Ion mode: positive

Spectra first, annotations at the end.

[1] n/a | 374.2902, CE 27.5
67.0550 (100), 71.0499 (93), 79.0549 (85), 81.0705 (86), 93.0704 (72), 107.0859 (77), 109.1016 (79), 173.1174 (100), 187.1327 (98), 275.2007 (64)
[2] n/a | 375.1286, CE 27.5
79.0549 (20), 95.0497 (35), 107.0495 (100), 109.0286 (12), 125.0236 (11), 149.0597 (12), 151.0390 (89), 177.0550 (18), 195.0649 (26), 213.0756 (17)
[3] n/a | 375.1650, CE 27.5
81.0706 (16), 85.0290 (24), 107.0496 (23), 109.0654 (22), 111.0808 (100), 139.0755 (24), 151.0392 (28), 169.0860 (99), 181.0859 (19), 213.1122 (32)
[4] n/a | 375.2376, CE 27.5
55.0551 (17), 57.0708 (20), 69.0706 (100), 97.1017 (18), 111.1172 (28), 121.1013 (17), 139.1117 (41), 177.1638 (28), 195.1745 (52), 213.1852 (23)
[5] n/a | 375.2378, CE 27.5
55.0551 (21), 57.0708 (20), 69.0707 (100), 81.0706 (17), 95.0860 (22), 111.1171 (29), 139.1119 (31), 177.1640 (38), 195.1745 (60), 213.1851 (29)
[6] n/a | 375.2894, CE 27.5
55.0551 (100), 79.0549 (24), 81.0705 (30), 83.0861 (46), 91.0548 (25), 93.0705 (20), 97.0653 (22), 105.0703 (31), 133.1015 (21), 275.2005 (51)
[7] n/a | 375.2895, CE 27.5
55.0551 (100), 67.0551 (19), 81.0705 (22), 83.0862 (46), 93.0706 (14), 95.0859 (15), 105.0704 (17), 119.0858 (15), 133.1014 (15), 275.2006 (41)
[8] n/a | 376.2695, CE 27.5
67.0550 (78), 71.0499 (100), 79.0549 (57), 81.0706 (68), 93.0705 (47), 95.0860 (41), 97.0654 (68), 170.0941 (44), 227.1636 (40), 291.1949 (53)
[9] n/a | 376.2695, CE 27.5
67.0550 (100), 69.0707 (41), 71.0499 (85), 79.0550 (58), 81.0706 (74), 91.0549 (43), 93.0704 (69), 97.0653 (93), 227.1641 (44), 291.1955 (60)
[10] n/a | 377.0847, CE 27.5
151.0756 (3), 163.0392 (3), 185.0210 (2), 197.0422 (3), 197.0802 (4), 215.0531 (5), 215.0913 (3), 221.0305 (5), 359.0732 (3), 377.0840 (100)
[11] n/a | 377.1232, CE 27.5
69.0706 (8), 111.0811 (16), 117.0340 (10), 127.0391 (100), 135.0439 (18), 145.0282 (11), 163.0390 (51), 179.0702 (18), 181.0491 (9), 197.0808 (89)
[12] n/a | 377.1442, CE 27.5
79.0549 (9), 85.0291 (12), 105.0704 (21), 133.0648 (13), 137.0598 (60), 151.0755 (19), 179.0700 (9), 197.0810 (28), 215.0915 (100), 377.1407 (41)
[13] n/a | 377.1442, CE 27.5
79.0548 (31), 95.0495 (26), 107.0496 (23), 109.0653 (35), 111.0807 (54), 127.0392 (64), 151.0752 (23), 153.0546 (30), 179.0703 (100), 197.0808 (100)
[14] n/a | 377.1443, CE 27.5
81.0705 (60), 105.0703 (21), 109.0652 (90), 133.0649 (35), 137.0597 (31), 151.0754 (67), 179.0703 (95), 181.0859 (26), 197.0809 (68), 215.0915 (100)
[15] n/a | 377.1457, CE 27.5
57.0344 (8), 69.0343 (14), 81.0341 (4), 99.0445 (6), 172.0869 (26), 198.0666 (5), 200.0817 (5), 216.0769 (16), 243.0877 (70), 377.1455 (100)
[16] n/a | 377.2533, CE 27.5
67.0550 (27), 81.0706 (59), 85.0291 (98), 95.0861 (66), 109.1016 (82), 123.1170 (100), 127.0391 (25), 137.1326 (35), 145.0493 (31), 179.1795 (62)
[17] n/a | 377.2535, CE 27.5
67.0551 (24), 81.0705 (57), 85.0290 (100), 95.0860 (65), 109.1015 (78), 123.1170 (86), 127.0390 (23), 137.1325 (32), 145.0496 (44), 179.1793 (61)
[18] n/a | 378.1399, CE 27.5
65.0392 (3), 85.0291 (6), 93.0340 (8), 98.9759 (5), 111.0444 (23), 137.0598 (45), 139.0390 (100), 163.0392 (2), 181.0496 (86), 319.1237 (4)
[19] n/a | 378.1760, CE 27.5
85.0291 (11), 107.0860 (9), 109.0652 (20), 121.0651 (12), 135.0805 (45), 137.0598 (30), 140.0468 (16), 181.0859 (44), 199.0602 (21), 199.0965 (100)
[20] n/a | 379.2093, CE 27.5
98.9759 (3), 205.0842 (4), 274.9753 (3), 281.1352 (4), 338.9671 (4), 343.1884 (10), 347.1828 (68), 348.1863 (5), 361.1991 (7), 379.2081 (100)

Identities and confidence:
1 (374.2902): Ion C20H40NO5+, likely [M+NH4]+ of C20H36O5; structure open.
Peak assignments: 67.0550 C5H7+; 71.0499 C4H7O+; 79.0549 C6H7+; 81.0705 C6H9+; 93.0704 C7H9+; 107.0859 C8H11+; 109.1016 C8H13+; 173.1174 C9H17O3+; 187.1327 C10H19O3+; 275.2007 C18H27O2+
2 (375.1286): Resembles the [M+H]+ spectrum of 8-Epi-kingsidic acid (CC1OC(=O)CC2C(C(=O)O)=COC(OC3OC(CO)C(O)C(O)C3O)C12, m/z 391.1235); the precursor differs by -O. 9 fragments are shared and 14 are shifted. Formula C16H22O10, [M+H]+. The link is tentative.
Peak assignments: 79.0549 C6H7+; 95.0497 C6H7O+; 107.0495 C7H7O+; 109.0286 C6H5O2+; 125.0236 C6H5O3+; 149.0597 C9H9O2+; 151.0390 C8H7O3+; 177.0550 C10H9O3+; 195.0649 C10H11O4+; 213.0756 C10H13O5+
3 (375.1650): Best ion formula, uncertain: C17H27O9+.
Peak assignments: 81.0706 C6H9+; 85.0290 C4H5O2+; 107.0496 C7H7O+; 109.0654 C7H9O+; 111.0808 C7H11O+; 139.0755 C8H11O2+; 151.0392 C8H7O3+; 169.0860 C9H13O3+; 181.0859 C10H13O3+; 213.1122 C11H17O4+
4 (375.2376): The ion is C19H35O7+.
Peak assignments: 55.0551 C4H7+; 57.0708 C4H9+; 69.0706 C5H9+; 97.1017 C7H13+; 111.1172 C8H15+; 121.1013 C9H13+; 139.1117 C9H15O+; 177.1638 C13H21+; 195.1745 C13H23O+; 213.1852 C13H25O2+
5 (375.2378): The ion is C19H35O7+.
Peak assignments: 55.0551 C4H7+; 57.0708 C4H9+; 69.0707 C5H9+; 81.0706 C6H9+; 95.0860 C7H11+; 111.1171 C8H15+; 139.1119 C9H15O+; 177.1640 C13H21+; 195.1745 C13H23O+; 213.1851 C13H25O2+
6 (375.2894): The ion is C24H39O3+.
Peak assignments: 55.0551 C4H7+; 79.0549 C6H7+; 81.0705 C6H9+; 83.0861 C6H11+; 91.0548 C7H7+; 93.0705 C7H9+; 97.0653 C6H9O+; 105.0703 C8H9+; 133.1015 C10H13+; 275.2005 C18H27O2+
7 (375.2895): The ion is C24H39O3+.
Peak assignments: 55.0551 C4H7+; 67.0551 C5H7+; 81.0705 C6H9+; 83.0862 C6H11+; 93.0706 C7H9+; 95.0859 C7H11+; 105.0704 C8H9+; 119.0858 C9H11+; 133.1014 C10H13+; 275.2006 C18H27O2+
8 (376.2695): Ion C19H38NO6+, likely [M+NH4]+ of C19H34O6; structure open.
Peak assignments: 67.0550 C5H7+; 71.0499 C4H7O+; 79.0549 C6H7+; 81.0706 C6H9+; 93.0705 C7H9+; 95.0860 C7H11+; 97.0654 C6H9O+
9 (376.2695): Ion C19H38NO6+, likely [M+NH4]+ of C19H34O6; structure open.
Peak assignments: 67.0550 C5H7+; 69.0707 C5H9+; 71.0499 C4H7O+; 79.0550 C6H7+; 81.0706 C6H9+; 91.0549 C7H7+; 93.0704 C7H9+; 97.0653 C6H9O+; 227.1641 C13H23O3+; 291.1955 C18H27O3+
10 (377.0847): Chlorogenic Acid, O=C(C=Cc1ccc(O)c(O)c1)OC1CC(O)(C(=O)O)CC(O)C1O or a close isomer (C16H18O9, [M+Na]+).
Possible structures for C16H18O9 [M+Na]+ (probability): Chlorogenic Acid, O=C(C=Cc1ccc(O)c(O)c1)OC1CC(O)(C(=O)O)CC(O)C1O 44%; Cryptochlorogenic acid, O=C(C=Cc1ccc(O)c(O)c1)OC1C(O)CC(O)(C(=O)O)CC1O 25%; O=C(C=Cc1ccc(O)c(O)c1)OC1CC(O)C(C(=O)O)C(O)C1O 6%; something else 25%
Peak assignments: 151.0756 C9H11O2+; 163.0392 C9H7O3+; 185.0210 C9H6NaO3+; 197.0422 C7H10NaO5+; 215.0531 C7H12NaO6+; 215.0913 C10H15O5+; 221.0305 C7H9O8+; 377.0840 C16H18NaO9+ precursor
11 (377.1232): Ion C19H21O8+, likely [M+H]+ of C19H20O8; structure open. Class: Cinnamic acids and derivatives.
Possible structures for C19H20O8 [M+H]+ (probability): CCC1C(O)OC=C2C(=O)OC(OC(=O)C=Cc3ccc(O)c(O)c3)CC21 (in silico) 11%; something else 89%
Peak assignments: 69.0706 C5H9+; 111.0811 C7H11O+; 117.0340 C8H5O+; 127.0391 C6H7O3+; 135.0439 C8H7O2+; 145.0282 C9H5O2+; 163.0390 C9H7O3+; 179.0702 C10H11O3+; 181.0491 C9H9O4+; 197.0808 C10H13O4+
12 (377.1442): Ion C16H25O10+, likely [M+H]+ of C16H24O10; structure open.
Peak assignments: 79.0549 C6H7+; 85.0291 C4H5O2+; 105.0704 C8H9+; 133.0648 C9H9O+; 137.0598 C8H9O2+; 151.0755 C9H11O2+; 179.0700 C10H11O3+; 197.0810 C10H13O4+; 215.0915 C10H15O5+; 377.1407 C16H25O10+ precursor
13 (377.1442): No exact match. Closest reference: sweroside, C=CC1C(OC2OC(CO)C(O)C(O)C2O)OC=C2C(=O)OCCC21 ([M+H]+ 359.1337), shifted by +18.0106 (+H2O). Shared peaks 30, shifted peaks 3. That gives C16H25O10+. Suggests water added: a hydrated form, or a less dehydrated ion of the same compound. Treat the relationship as a lead only.
Peak assignments: 79.0548 C6H7+; 95.0495 C6H7O+; 107.0496 C7H7O+; 109.0653 C7H9O+; 111.0807 C7H11O+; 127.0392 C6H7O3+; 151.0752 C9H11O2+; 153.0546 C8H9O3+; 179.0703 C10H11O3+; 197.0808 C10H13O4+
14 (377.1443): Ion C16H25O10+, likely [M+H]+ of C16H24O10; structure open.
Peak assignments: 81.0705 C6H9+; 105.0703 C8H9+; 109.0652 C7H9O+; 133.0649 C9H9O+; 137.0597 C8H9O2+; 151.0754 C9H11O2+; 179.0703 C10H11O3+; 181.0859 C10H13O3+; 197.0809 C10H13O4+; 215.0915 C10H15O5+
15 (377.1457): C17H20N4O6, seen as [M+H]+. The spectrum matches Riboflavin, c1c(C)c(C)cc2nc3c(=O)[nH]c(=O)nc-3n(CC(O)C(O)C(O)CO)c12 (MSI level 2). Belongs to Pteridines and derivatives.
Peak assignments: 57.0344 C3H5O+; 69.0343 C4H5O+; 81.0341 C5H5O+; 99.0445 C5H7O2+; 172.0869 C10H10N3+; 198.0666 C11H8N3O+; 200.0817 C11H10N3O+; 216.0769 C11H10N3O2+; 377.1455 C17H21N4O6+ precursor
16 (377.2533): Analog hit: Linarionoside B | CC1=C(CCC(C)OC2OC(CO)C(O)C(O)C2O)C(C)(C)CC(O)C1 | [M+H]+ | delta +2.0157 | +H2. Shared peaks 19, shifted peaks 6. Formula C19H36O7, [M+H]+. The scaffold is a hypothesis.
Peak assignments: 67.0550 C5H7+; 81.0706 C6H9+; 85.0291 C4H5O2+; 95.0861 C7H11+; 109.1016 C8H13+; 123.1170 C9H15+; 137.1326 C10H17+; 179.1795 C13H23+
17 (377.2535): Ion C19H37O7+, likely [M+H]+ of C19H36O7; structure open.
Peak assignments: 67.0551 C5H7+; 81.0705 C6H9+; 85.0290 C4H5O2+; 95.0860 C7H11+; 109.1015 C8H13+; 123.1170 C9H15+; 127.0390 C6H7O3+; 137.1325 C10H17+; 145.0496 C6H9O4+; 179.1793 C13H23+
18 (378.1399): Ion C15H24NO10+, likely [M+NH4]+ of C15H20O10; structure open. Class: Organooxygen compounds.
Peak assignments: 85.0291 C4H5O2+; 93.0340 C6H5O+; 111.0444 C6H7O2+; 137.0598 C8H9O2+; 139.0390 C7H7O3+; 181.0496 C9H9O4+
19 (378.1760): Ion C16H28NO9+, likely [M+NH4]+ of C16H24O9; structure open.
Peak assignments: 85.0291 C4H5O2+; 107.0860 C8H11+; 109.0652 C7H9O+; 121.0651 C8H9O+; 135.0805 C9H11O+; 137.0598 C8H9O2+; 140.0468 C7H8O3+•; 181.0859 C10H13O3+; 199.0602 C9H11O5+; 199.0965 C10H15O4+
20 (379.2093): Ion C19H32NaO6+, likely [M+Na]+ of C19H32O6; structure open.
Peak assignments: 205.0842 C10H14NaO3+; 347.1828 C18H28NaO5+; 361.1991 C19H30NaO5+; 379.2081 C19H32NaO6+ precursor
